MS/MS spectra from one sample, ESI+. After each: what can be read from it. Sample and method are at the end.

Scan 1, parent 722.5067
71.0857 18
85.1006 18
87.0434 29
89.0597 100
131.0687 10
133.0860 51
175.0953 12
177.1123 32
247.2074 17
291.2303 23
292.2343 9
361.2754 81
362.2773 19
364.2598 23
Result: Ion formula C37H72NO12+; adduct and structure open. Likely class: Phenol ethers. RT 15.5 min.
Peak assignments: 71.0857 = C5H11+; 85.1006 = C6H13+; 87.0434 = C4H7O2+; 89.0597 = C4H9O2+; 133.0860 = C6H13O3+; 175.0953 = C8H15O4+; 177.1123 = C8H17O4+; 291.2303 = C19H31O2+; 364.2598 = C22H36O4+•

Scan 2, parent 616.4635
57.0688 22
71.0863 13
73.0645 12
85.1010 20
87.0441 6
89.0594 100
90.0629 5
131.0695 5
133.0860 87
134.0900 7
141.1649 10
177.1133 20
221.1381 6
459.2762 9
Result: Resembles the [M+NH4]+ spectrum of Polidocanol (CCCCCCCCCCCCOCCOCCOCCOCCOCCOCCOCCOCCOCCO, m/z 600.4681); the precursor differs by +O. Likely C30H62O11, observed as [M+NH4]+. Suggests an extra oxygen (hydroxylated or oxidized form). The link is tentative. RT 15.1 min.
Peak assignments: 71.0863 = C5H11+; 73.0645 = C4H9O+; 85.1010 = C6H13+; 87.0441 = C4H7O2+; 89.0594 = C4H9O2+; 131.0695 = C6H11O3+; 133.0860 = C6H13O3+; 221.1381 = C10H21O5+

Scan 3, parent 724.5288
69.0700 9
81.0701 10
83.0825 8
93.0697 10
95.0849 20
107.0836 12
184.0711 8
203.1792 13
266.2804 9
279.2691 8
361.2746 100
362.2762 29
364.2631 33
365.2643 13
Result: Ion formula C41H75NO7P+; adduct and structure open. Likely class: Glycerophospholipids. RT 16.3 min.
Peak assignments: 69.0700 = C5H9+; 81.0701 = C6H9+; 93.0697 = C7H9+; 95.0849 = C7H11+; 203.1792 = C15H23+; 279.2691 = C19H35O+; 361.2746 = C23H37O3+; 364.2631 = C25H34NO+

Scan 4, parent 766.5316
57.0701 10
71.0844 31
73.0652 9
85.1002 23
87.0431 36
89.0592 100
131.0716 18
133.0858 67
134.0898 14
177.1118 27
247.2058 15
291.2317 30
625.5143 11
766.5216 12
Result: Ion formula C39H76NO13+; adduct and structure open. RT 15.5 min.
Peak assignments: 57.0701 = C4H9+; 73.0652 = C4H9O+; 85.1002 = C6H13+; 87.0431 = C4H7O2+; 89.0592 = C4H9O2+; 133.0858 = C6H13O3+; 177.1118 = C8H17O4+; 247.2058 = C17H27O+; 291.2317 = C19H31O2+; 766.5216 = C39H76NO13+ precursor

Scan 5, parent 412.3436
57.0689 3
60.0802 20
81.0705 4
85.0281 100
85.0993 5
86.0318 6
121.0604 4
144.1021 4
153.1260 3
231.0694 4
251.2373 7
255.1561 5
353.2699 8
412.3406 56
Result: [M+H]+ of CAR 17:1, C24H45NO4 (rule-based lipid annotation). Double-bond position and branching are not determined. RT 15.2 min.
Peak assignments: 60.0802 = C3H10N+; 81.0705 = C6H9+; 85.0281 = C4H5O2+; 144.1021 = C7H14NO2+; 251.2373 = C17H31O+; 353.2699 = C21H37O4+ (loss of C3H9N); 412.3406 = C24H46NO4+ precursor

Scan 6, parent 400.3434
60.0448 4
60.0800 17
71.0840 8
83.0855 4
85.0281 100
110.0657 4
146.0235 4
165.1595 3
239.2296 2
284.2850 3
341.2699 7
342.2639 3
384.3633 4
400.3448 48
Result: CAR 16:0, C23H45NO4, [M+H]+; acylcarnitine by its class-specific fragments. RT 16.4 min.
Peak assignments: 60.0800 = C3H10N+; 83.0855 = C6H11+; 85.0281 = C4H5O2+; 341.2699 = C20H37O4+ (loss of C3H9N); 400.3448 = C23H46NO4+ precursor

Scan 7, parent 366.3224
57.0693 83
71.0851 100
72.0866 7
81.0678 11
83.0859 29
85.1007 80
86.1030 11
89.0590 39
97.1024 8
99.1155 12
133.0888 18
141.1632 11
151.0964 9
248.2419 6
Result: Likely formula C19H40O5 ([M+NH4]+, ion C19H44NO5+). Likely class: Organooxygen compounds. RT 15.3 min.
Candidates for C19H40O5 [M+NH4]+, with the chance of each: 0.11 2-[2-[2-(2-undecoxyethoxy)ethoxy]ethoxy]ethanol, CCCCCCCCCCCOCCOCCOCCOCCO; 0.06 CCCCCCCCCCOCC(C)OCCOCCOCCO (in silico); 0.05 2-[2-[2-[2-(3-methyldecoxy)ethoxy]ethoxy]ethoxy]ethanol, CCCCCCCC(C)CCOCCOCCOCCOCCO; 0.04 2-[2-[2-[2-(4-methyldecoxy)ethoxy]ethoxy]ethoxy]ethanol, CCCCCCC(C)CCCOCCOCCOCCOCCO; 0.74 something else
Peak assignments: 57.0693 = C4H9+; 71.0851 = C5H11+; 83.0859 = C6H11+; 85.1007 = C6H13+; 141.1632 = C10H21+; 151.0964 = C6H15O4+

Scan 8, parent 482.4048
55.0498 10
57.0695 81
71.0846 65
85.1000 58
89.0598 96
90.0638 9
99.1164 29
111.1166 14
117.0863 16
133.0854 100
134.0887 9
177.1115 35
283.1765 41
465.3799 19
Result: Likely formula C25H52O7 ([M+NH4]+, ion C25H56NO7+). Likely class: Organooxygen compounds. RT 15.9 min.
Candidates for C25H52O7 [M+NH4]+, with the chance of each: 0.30 CCCCCCCCCCCCCOCCOCCOCCOCCOCCOCCO; 0.11 CC(C)CCCCCCCCCCOCCOCCOCCOCCOCCOCCO; 0.59 something else
Peak assignments: 57.0695 = C4H9+; 71.0846 = C5H11+; 99.1164 = C7H15+; 111.1166 = C8H15+; 283.1765 = C12H27O7+; 465.3799 = C25H53O7+ (loss of NH3)

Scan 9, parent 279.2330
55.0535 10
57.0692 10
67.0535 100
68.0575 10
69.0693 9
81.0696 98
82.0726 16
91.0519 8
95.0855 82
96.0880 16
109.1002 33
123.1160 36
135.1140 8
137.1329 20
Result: Ion formula C18H31O2+; adduct and structure open. Likely class: Fatty Acyls. RT 14.9 min.
Peak assignments: 55.0535 = C4H7+; 57.0692 = C4H9+; 67.0535 = C5H7+; 69.0693 = C5H9+; 81.0696 = C6H9+; 95.0855 = C7H11+; 109.1002 = C8H13+; 123.1160 = C9H15+; 137.1329 = C10H17+

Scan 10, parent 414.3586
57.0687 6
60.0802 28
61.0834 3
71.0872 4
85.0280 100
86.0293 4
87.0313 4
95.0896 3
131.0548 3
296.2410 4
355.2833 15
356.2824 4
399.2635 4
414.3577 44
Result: Level 3: CAR 17:0 | C24H47NO4 | [M+H]+. The spectrum gives chain length, not branching or attachment site. RT 15.8 min.
Peak assignments: 60.0802 = C3H10N+; 85.0280 = C4H5O2+; 355.2833 = C21H39O4+ (loss of C3H9N); 414.3577 = C24H48NO4+ precursor

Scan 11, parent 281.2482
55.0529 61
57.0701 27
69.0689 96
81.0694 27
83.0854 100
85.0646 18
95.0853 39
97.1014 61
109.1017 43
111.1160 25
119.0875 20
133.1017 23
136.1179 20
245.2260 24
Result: Ion formula C18H33O2+; adduct and structure open. Likely class: Fatty Acyls. RT 15.1 min.
Peak assignments: 57.0701 = C4H9+; 69.0689 = C5H9+; 81.0694 = C6H9+; 83.0854 = C6H11+; 85.0646 = C5H9O+; 95.0853 = C7H11+; 97.1014 = C7H13+; 109.1017 = C8H13+; 111.1160 = C8H15+; 133.1017 = C10H13+; 245.2260 = C18H29+ (loss of 2 H2O)

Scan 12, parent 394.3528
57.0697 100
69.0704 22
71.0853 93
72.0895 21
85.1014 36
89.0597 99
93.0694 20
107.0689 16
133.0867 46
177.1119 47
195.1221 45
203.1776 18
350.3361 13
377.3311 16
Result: Likely formula C21H44O5 ([M+NH4]+, ion C21H48NO5+). Likely class: Organooxygen compounds. RT 16.0 min.
Candidates for C21H44O5 [M+NH4]+, with the chance of each: 0.30 2-[2-[2-(2-tridecoxyethoxy)ethoxy]ethoxy]ethanol, CCCCCCCCCCCCCOCCOCCOCCOCCO; 0.05 2-[2-[2-[2-(11-methyldodecoxy)ethoxy]ethoxy]ethoxy]ethanol, CC(C)CCCCCCCCCCOCCOCCOCCOCCO; 0.65 something else
Peak assignments: 57.0697 = C4H9+; 69.0704 = C5H9+; 71.0853 = C5H11+; 85.1014 = C6H13+; 93.0694 = C7H9+; 195.1221 = C8H19O5+

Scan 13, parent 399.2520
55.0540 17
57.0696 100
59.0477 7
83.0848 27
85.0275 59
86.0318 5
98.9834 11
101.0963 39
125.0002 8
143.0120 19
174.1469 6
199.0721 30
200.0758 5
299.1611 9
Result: Level 3: C18H39O7P | [M+H]+ | Tri(butoxyethyl)phosphate or isomer | CCCCOCCOP(=O)(OCCOCCCC)OCCOCCCC. (Organic phosphoric acids and derivatives). RT 15.1 min.
Peak assignments: 55.0540 = C4H7+; 57.0696 = C4H9+; 83.0848 = C6H11+; 98.9834 = H4O4P+; 101.0963 = C6H13O+; 125.0002 = C2H6O4P+; 199.0721 = C6H16O5P+; 299.1611 = C12H28O6P+

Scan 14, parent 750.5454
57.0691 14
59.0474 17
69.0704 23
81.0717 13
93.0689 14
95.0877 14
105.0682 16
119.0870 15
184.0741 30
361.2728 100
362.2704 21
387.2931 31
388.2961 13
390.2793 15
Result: Ion formula C43H77NO7P+; adduct and structure open. Likely class: Glycerophospholipids. RT 16.4 min.
Peak assignments: 57.0691 = C4H9+; 69.0704 = C5H9+; 93.0689 = C7H9+; 184.0741 = C5H15NO4P+; 361.2728 = C23H37O3+; 362.2704 = C22H36NO3+; 387.2931 = C28H37N+•; 390.2793 = C27H36NO+

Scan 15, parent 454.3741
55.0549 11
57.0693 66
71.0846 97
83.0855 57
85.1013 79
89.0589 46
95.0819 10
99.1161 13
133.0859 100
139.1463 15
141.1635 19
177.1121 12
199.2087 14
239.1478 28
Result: Likely formula C23H48O7 ([M+NH4]+, ion C23H52NO7+). Likely class: Organooxygen compounds. RT 15.3 min.
Candidates for C23H48O7 [M+NH4]+, with the chance of each: 0.17 CCCCCCCCCCOCC(C)OCCOCCOCCOCCOCCO (in silico); 0.83 something else
Peak assignments: 55.0549 = C4H7+; 57.0693 = C4H9+; 71.0846 = C5H11+; 83.0855 = C6H11+; 85.1013 = C6H13+; 89.0589 = C4H9O2+; 99.1161 = C7H15+; 133.0859 = C6H13O3+; 141.1635 = C10H21+; 177.1121 = C8H17O4+; 239.1478 = C10H23O6+

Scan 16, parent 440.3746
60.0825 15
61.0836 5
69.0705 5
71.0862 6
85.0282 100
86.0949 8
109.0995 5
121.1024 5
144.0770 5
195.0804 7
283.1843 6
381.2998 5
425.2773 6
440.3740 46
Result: Level 3: CAR 19:1 | C26H49NO4 | [M+H]+. RT 16.2 min.
Peak assignments: 69.0705 = C5H9+; 71.0862 = C5H11+; 85.0282 = C4H5O2+; 381.2998 = C23H41O4+ (loss of C3H9N); 440.3740 = C26H50NO4+ precursor

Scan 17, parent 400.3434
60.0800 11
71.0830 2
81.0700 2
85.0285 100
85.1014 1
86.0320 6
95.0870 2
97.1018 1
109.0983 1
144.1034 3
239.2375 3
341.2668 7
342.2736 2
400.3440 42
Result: Ion formula C23H46NO4+; adduct and structure open. Likely class: Fatty Acyls. RT 15.8 min.
Peak assignments: 60.0800 = C3H10N+; 85.0285 = C4H5O2+; 341.2668 = C20H37O4+ (loss of C3H9N); 400.3440 = C23H46NO4+ precursor

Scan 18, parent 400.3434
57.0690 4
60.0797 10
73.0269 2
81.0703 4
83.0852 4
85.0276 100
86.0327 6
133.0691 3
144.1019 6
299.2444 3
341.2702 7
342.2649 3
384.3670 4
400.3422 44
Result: Level 3: CAR 16:0 | C23H45NO4 | [M+H]+. Branching and the place of the chain on the backbone are not determined. RT 15.3 min.
Peak assignments: 60.0797 = C3H10N+; 81.0703 = C6H9+; 85.0276 = C4H5O2+; 144.1019 = C7H14NO2+; 341.2702 = C20H37O4+ (loss of C3H9N); 400.3422 = C23H46NO4+ precursor

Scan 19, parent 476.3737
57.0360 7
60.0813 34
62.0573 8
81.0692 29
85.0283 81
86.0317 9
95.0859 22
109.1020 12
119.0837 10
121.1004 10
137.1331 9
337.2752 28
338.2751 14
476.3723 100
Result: Lipid: CAR 22:4 (C29H49NO4, [M+H]+). Double-bond position and branching are not determined. RT 15.5 min.
Peak assignments: 60.0813 = C3H10N+; 81.0692 = C6H9+; 85.0283 = C4H5O2+; 95.0859 = C7H11+; 109.1020 = C8H13+; 121.1004 = C9H13+; 137.1331 = C10H17+; 337.2752 = C21H37O3+; 476.3723 = C29H50NO4+ precursor

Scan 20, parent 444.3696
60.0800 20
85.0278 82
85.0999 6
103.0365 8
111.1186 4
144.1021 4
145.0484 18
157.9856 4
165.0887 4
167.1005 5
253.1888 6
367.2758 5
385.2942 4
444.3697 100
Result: [M+H]+ of CAR 18:0;O, C25H49NO5 (rule-based lipid annotation). RT 15.4 min.
Peak assignments: 60.0800 = C3H10N+; 85.0278 = C4H5O2+; 144.1021 = C7H14NO2+; 145.0484 = C6H9O4+; 385.2942 = C22H41O5+ (loss of C3H9N); 444.3697 = C25H50NO5+ precursor

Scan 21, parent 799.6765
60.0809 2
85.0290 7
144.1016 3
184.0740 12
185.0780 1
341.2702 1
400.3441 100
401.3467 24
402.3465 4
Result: Ion formula C46H91N2O8+; adduct and structure open. Likely class: Fatty Acyls. RT 15.4 min.
Peak assignments: 85.0290 = C4H5O2+

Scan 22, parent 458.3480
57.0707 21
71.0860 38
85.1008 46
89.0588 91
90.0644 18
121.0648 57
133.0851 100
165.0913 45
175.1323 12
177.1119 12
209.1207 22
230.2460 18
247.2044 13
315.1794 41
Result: Ion formula C25H48NO6+; adduct and structure open. RT 15.6 min.
Peak assignments: 57.0707 = C4H9+; 71.0860 = C5H11+; 85.1008 = C6H13+; 121.0648 = C8H9O+; 165.0913 = C10H13O2+; 175.1323 = C9H19O3+; 209.1207 = C15H15N+•; 247.2044 = C17H27O+; 315.1794 = C16H27O6+

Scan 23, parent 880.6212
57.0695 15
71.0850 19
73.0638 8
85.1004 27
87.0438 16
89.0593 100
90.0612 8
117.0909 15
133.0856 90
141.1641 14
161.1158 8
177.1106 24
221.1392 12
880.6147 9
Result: Likely formula C42H86O17 ([M+NH4]+, ion C42H90NO17+). Likely class: Organooxygen compounds. RT 15.0 min.
Candidates for C42H86O17 [M+NH4]+, with the chance of each: 0.30 CCCCCCCCCCOCCOCCOCCOCCOCCOCCOCCOCCOCCOCCOCCOCCOCCOCCOCCOCCO; 0.70 something else
Peak assignments: 57.0695 = C4H9+; 71.0850 = C5H11+; 73.0638 = C4H9O+; 85.1004 = C6H13+; 87.0438 = C4H7O2+; 89.0593 = C4H9O2+; 117.0909 = C6H13O2+; 133.0856 = C6H13O3+; 141.1641 = C10H21+; 221.1392 = C10H21O5+; 880.6147 = C42H90NO17+ precursor

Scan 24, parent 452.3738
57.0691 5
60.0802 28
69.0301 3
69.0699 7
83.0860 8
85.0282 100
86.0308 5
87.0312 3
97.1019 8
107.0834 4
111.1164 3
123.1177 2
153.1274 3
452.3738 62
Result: Ion formula C27H50NO4+; adduct and structure open. Likely class: Fatty Acyls. RT 15.8 min.
Peak assignments: 57.0691 = C4H9+; 60.0802 = C3H10N+; 69.0699 = C5H9+; 83.0860 = C6H11+; 85.0282 = C4H5O2+; 97.1019 = C7H13+; 452.3738 = C27H50NO4+ precursor

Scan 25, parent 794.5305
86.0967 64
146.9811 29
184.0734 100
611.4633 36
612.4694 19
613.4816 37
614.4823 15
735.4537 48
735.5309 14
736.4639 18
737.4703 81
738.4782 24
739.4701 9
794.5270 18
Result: Ion formula C42H78NNaO9P+; adduct and structure open. Likely class: Glycerophospholipids. RT 16.4 min.
Peak assignments: 86.0967 = C5H12N+; 146.9811 = C2H5NaO4P+; 735.4537 = C39H69NaO9P+ (loss of C3H9N); 735.5309 = C41H77NaO7P+ (loss of CHNO2); 736.4639 = C39H70NaO9P+•; 737.4703 = C39H71NaO9P+ (loss of C3H7N); 794.5270 = C42H78NNaO9P+ precursor

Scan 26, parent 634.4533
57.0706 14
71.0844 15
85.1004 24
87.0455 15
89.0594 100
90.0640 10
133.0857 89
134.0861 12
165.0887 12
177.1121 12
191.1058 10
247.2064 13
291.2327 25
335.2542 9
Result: Formula C33H60O10, ion [M+NH4]+. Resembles Nonoxynol-9 (CCCCCCCCCc1ccc(OCCOCCOCCOCCOCCOCCOCCOCCOCCO)cc1) but not peak for peak; possibly an isomer. Class: Phenol ethers. RT 15.5 min.
Peak assignments: 57.0706 = C4H9+; 71.0844 = C5H11+; 85.1004 = C6H13+; 89.0594 = C4H9O2+; 133.0857 = C6H13O3+; 177.1121 = C8H17O4+; 191.1058 = C12H15O2+; 247.2064 = C17H27O+; 291.2327 = C19H31O2+

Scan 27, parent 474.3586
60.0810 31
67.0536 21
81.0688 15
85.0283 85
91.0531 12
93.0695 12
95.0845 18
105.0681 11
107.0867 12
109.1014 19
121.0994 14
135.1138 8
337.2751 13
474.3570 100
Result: Ion formula C29H48NO4+; adduct and structure open. Likely class: Fatty Acyls. RT 15.0 min.
Peak assignments: 60.0810 = C3H10N+; 67.0536 = C5H7+; 81.0688 = C6H9+; 85.0283 = C4H5O2+; 93.0695 = C7H9+; 95.0845 = C7H11+; 109.1014 = C8H13+; 337.2751 = C21H37O3+; 474.3570 = C29H48NO4+ precursor

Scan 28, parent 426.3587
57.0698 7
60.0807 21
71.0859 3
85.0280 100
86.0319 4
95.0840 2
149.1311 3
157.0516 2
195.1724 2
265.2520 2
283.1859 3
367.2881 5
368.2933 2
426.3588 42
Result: Ion formula C25H48NO4+; adduct and structure open. Likely class: Fatty Acyls. RT 15.6 min.
Peak assignments: 57.0698 = C4H9+; 60.0807 = C3H10N+; 85.0280 = C4H5O2+; 426.3588 = C25H48NO4+ precursor

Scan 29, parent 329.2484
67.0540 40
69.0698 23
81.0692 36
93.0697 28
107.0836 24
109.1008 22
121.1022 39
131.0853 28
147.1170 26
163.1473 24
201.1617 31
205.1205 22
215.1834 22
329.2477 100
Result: Ion formula C22H33O2+; adduct and structure open. RT 16.1 min.
Peak assignments: 67.0540 = C5H7+; 69.0698 = C5H9+; 81.0692 = C6H9+; 93.0697 = C7H9+; 109.1008 = C8H13+; 131.0853 = C10H11+; 147.1170 = C11H15+; 163.1473 = C12H19+; 329.2477 = C22H33O2+ precursor

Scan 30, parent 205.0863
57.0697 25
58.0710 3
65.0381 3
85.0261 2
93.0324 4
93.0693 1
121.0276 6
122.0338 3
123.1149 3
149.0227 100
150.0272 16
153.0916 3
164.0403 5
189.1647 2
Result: Ion formula C12H13O3+; adduct and structure open. Likely class: Benzene and substituted derivatives. RT 15.2 min.
Peak assignments: 57.0697 = C4H9+; 121.0276 = C7H5O2+ (loss of C5H8O); 149.0227 = C8H5O3+ (loss of C4H8)

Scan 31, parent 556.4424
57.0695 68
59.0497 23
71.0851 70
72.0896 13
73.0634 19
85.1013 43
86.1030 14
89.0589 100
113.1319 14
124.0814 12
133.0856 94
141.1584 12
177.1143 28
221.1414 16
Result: Ion formula C28H62NO9+; adduct and structure open. Likely class: Organooxygen compounds. RT 15.6 min.
Peak assignments: 57.0695 = C4H9+; 59.0497 = C3H7O+; 71.0851 = C5H11+; 85.1013 = C6H13+; 89.0589 = C4H9O2+; 113.1319 = C8H17+; 133.0856 = C6H13O3+; 177.1143 = C11H15NO+•; 221.1414 = C13H19NO2+•

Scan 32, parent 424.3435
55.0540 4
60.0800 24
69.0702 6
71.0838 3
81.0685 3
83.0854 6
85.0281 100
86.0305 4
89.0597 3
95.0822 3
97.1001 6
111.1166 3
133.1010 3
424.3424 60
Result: Ion formula C25H46NO4+; adduct and structure open. Likely class: Fatty Acyls. RT 15.0 min.
Peak assignments: 60.0800 = C3H10N+; 69.0702 = C5H9+; 83.0854 = C6H11+; 85.0281 = C4H5O2+; 424.3424 = C25H46NO4+ precursor

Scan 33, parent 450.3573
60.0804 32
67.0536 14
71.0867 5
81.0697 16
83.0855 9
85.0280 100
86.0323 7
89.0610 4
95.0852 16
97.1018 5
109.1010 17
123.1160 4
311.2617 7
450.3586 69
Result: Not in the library, but it fragments like CAR 20:4 offset by +2.0157 = +H2. Ion C27H48NO4+, neutral C27H47NO4. The scaffold is a hypothesis. RT 15.2 min.
Peak assignments: 60.0804 = C3H10N+; 67.0536 = C5H7+; 81.0697 = C6H9+; 83.0855 = C6H11+; 85.0280 = C4H5O2+; 95.0852 = C7H11+; 97.1018 = C7H13+; 109.1010 = C8H13+; 123.1160 = C9H15+; 450.3586 = C27H48NO4+ precursor

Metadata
MS platform: 6545 Q-TOF LC/MS
Run type: pooled QC
Project: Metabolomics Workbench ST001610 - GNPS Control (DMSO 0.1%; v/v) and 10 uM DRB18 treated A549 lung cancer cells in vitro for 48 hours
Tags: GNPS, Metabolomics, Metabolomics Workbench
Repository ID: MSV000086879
